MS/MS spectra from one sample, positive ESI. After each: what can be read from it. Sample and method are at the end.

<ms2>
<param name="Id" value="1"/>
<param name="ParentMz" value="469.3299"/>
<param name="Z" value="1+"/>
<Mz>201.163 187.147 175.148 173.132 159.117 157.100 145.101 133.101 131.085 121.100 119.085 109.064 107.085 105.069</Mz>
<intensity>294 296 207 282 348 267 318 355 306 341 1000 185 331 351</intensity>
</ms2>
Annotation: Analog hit: Orbifomitellic acid | CC(C)=CCCC(C)C1CCC2(C)C3=C(CCC12C)C1(C)CCC(O)C(C)(C(=O)O)C1CC3=O | [M+H]+ | delta -2.0157 | -H2. (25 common, 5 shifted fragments) Ion C30H45O4+, neutral C30H44O4. Treat the relationship as a lead only. Eluted at 640 s.
Fragment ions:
- 105.069 = C8H9+
- 107.085 = C8H11+
- 109.064 = C7H9O+
- 119.085 = C9H11+
- 131.085 = C10H11+
- 145.101 = C11H13+
- 157.100 = C12H13+
- 173.132 = C13H17+
- 175.148 = C13H19+
- 187.147 = C14H19+
- 201.163 = C15H21+

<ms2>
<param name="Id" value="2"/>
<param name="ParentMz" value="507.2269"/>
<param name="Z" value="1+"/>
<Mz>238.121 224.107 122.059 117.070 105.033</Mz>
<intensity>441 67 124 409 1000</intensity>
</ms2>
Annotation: Asperphenamate, O=C(NC(COC(=O)C(Cc1ccccc1)NC(=O)c1ccccc1)Cc1ccccc1)c1ccccc1; C32H30N2O4, [M+H]+. No standard was run. Confidence 0.95. Eluted at 648 s.
Fragment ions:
- 105.033 = C7H5O+ benzoyl
- 117.070 = C9H9+
- 122.059 = C7H8NO+
- 238.121 = C16H16NO+
Structure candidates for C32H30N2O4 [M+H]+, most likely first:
- 0.95 Asperphenamate, O=C(NC(COC(=O)C(Cc1ccccc1)NC(=O)c1ccccc1)Cc1ccccc1)c1ccccc1
- 0.05 other

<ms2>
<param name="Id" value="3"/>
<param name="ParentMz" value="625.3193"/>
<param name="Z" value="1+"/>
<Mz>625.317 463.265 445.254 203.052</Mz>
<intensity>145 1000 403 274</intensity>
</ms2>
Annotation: Ion C30H50NaO12+, likely [M+Na]+ of C30H50O12; structure open. Confidence 0.94. Eluted at 653 s.
Fragment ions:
- 203.052 = C6H12NaO6+
- 445.254 = C24H38NaO6+
- 463.265 = C24H40NaO7+
- 625.317 = C30H50NaO12+ (precursor)
Structure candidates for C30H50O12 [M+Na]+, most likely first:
- 0.12 CCC=CCC=CCC=CCCCCCCCC(=O)OCC1(OC2OC(CO)C(O)C(O)C2O)OC(CO)C(O)C1O
- 0.08 CCC=CCC=CCC=CCCCCCCCC(=O)OCC1OC(CO)(OC2OC(CO)C(O)C(O)C2O)C(O)C1O
- 0.06 CCC=CCC=CCC=CCCCCCCCC(=O)OC1C(OC2OC(CO)C(O)C(O)C2O)OC(CO)C(O)C1O
- 0.05 CCC=CCC=CCC=CCCCCCCCC(=O)OCC1OC(OC2(CO)OC(CO)C(O)C2O)C(O)C(O)C1O
- 0.69 other

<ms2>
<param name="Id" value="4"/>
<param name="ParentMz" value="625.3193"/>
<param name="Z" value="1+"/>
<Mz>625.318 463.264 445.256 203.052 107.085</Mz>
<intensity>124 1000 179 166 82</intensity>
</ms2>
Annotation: Ion C30H50NaO12+, likely [M+Na]+ of C30H50O12; structure open. Confidence 0.91. Eluted at 654 s.
Fragment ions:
- 107.085 = C8H11+
- 203.052 = C6H12NaO6+
- 463.264 = C24H40NaO7+
- 625.318 = C30H50NaO12+ (precursor)
Structure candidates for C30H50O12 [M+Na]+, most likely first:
- 0.11 CCC=CCC=CCC=CCCCCCCCC(=O)OCC1(OC2OC(CO)C(O)C(O)C2O)OC(CO)C(O)C1O
- 0.08 CCC=CCC=CCC=CCCCCCCCC(=O)OCC1OC(CO)(OC2OC(CO)C(O)C(O)C2O)C(O)C1O
- 0.06 CCC=CCC=CCC=CCCCCCCCC(=O)OC1C(OC2OC(CO)C(O)C(O)C2O)OC(CO)C(O)C1O
- 0.05 CCC=CCC=CCC=CCCCCCCCC(=O)OCC1OC(OC2(CO)OC(CO)C(O)C2O)C(O)C(O)C1O
- 0.70 other

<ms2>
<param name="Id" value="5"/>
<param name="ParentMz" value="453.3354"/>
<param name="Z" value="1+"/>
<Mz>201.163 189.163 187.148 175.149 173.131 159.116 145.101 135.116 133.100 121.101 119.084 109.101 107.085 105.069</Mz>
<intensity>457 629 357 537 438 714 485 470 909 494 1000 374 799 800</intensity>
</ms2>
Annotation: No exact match. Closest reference: Orbifomitellic acid, CC(C)=CCCC(C)C1CCC2(C)C3=C(CCC12C)C1(C)CCC(O)C(C)(C(=O)O)C1CC3=O ([M+H]+ 471.3469), shifted by -18.0106 (-H2O). 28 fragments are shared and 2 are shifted. That gives C30H45O3+. The scaffold is a hypothesis. Eluted at 655 s.
Fragment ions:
- 105.069 = C8H9+
- 107.085 = C8H11+
- 109.101 = C8H13+
- 119.084 = C9H11+
- 135.116 = C10H15+
- 145.101 = C11H13+
- 159.116 = C12H15+
- 173.131 = C13H17+
- 187.148 = C14H19+
- 201.163 = C15H21+

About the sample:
Species: Oldenlandia diffusa
Instrument: 6545 Q-TOF LC/MS
Preparation in this study: 50% ethanol extract; LC-Q-TOF (Agilent 6545), positive ion mode, data-dependent acquisition.
Run details: material: herbal medicine (traditional Chinese medicine) extract; extract: 50% ethanol
Data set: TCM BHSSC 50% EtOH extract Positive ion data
